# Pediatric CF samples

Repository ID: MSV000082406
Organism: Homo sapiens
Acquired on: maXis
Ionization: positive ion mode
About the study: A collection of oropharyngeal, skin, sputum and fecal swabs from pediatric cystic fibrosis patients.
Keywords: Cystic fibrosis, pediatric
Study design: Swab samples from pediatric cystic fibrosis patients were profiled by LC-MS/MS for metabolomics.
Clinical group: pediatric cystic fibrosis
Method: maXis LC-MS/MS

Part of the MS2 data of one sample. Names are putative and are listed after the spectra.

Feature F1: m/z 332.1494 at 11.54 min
91.0550;5
105.0336;65 C7H5O+ benzoyl
106.0361;3
106.0754;4
107.0863;4
145.8970;4
149.0588;100 C9H9O2+
150.0619;17
153.0900;5 C9H13O2+
250.1354;4
251.1759;5
Feature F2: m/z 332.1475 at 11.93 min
105.0334;87 C7H5O+ benzoyl
111.0780;5
146.0707;5
149.0591;100 C9H9O2+
150.0602;11
151.0674;7
240.2657;8
Feature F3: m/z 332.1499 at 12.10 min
92.0594;6
95.0522;8
105.0338;100 C7H5O+ benzoyl
106.0362;5
149.0591;100 C9H9O2+
150.0655;10
240.2624;10
Feature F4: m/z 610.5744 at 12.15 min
101.8610;13
129.0673;5
152.1050;5
265.1040;5
283.2570;23
284.2606;12
295.1460;5
309.2781;100 C20H37O2+
311.2938;10 C20H39O2+
337.0966;9
365.1269;5
607.5189;9
608.4794;5
608.5259;11
Feature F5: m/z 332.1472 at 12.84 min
91.0536;13 C7H7+
105.0337;80 C7H5O+ benzoyl
106.0381;17
118.1224;6
149.0586;100 C9H9O2+
151.0602;8
209.1140;5
240.2694;13
254.1485;5

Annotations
F1 (332.1494): C18H18O5, seen as [M+NH4]+; assigned to Diethylene glycol dibenzoate, O=C(OCCOCCOC(=O)c1ccccc1)c1ccccc1. Class: Benzene and substituted derivatives.
Possible structures for C18H18O5 [M+NH4]+ (probability): Diethylene glycol dibenzoate, O=C(OCCOCCOC(=O)c1ccccc1)c1ccccc1: 0.95; none of these: 0.05
F2 (332.1475): C18H18O5, seen as [M+NH4]+; assigned to Diethylene glycol dibenzoate, O=C(OCCOCCOC(=O)c1ccccc1)c1ccccc1. Class: Benzene and substituted derivatives.
Possible structures for C18H18O5 [M+NH4]+ (probability): Diethylene glycol dibenzoate, O=C(OCCOCCOC(=O)c1ccccc1)c1ccccc1: 0.95; none of these: 0.05
F3 (332.1499): C18H18O5, seen as [M+NH4]+; assigned to Diethylene glycol dibenzoate, O=C(OCCOCCOC(=O)c1ccccc1)c1ccccc1. Class: Benzene and substituted derivatives.
Possible structures for C18H18O5 [M+NH4]+ (probability): Diethylene glycol dibenzoate, O=C(OCCOCCOC(=O)c1ccccc1)c1ccccc1: 0.94; none of these: 0.06
F4 (610.5744): Composition C38H76NO4+; not identified further. Class: Fatty Acyls.
F5 (332.1472): C18H18O5, seen as [M+NH4]+; assigned to Diethylene glycol dibenzoate, O=C(OCCOCCOC(=O)c1ccccc1)c1ccccc1.
Possible structures for C18H18O5 [M+NH4]+ (probability): Diethylene glycol dibenzoate, O=C(OCCOCCOC(=O)c1ccccc1)c1ccccc1: 0.91; none of these: 0.09
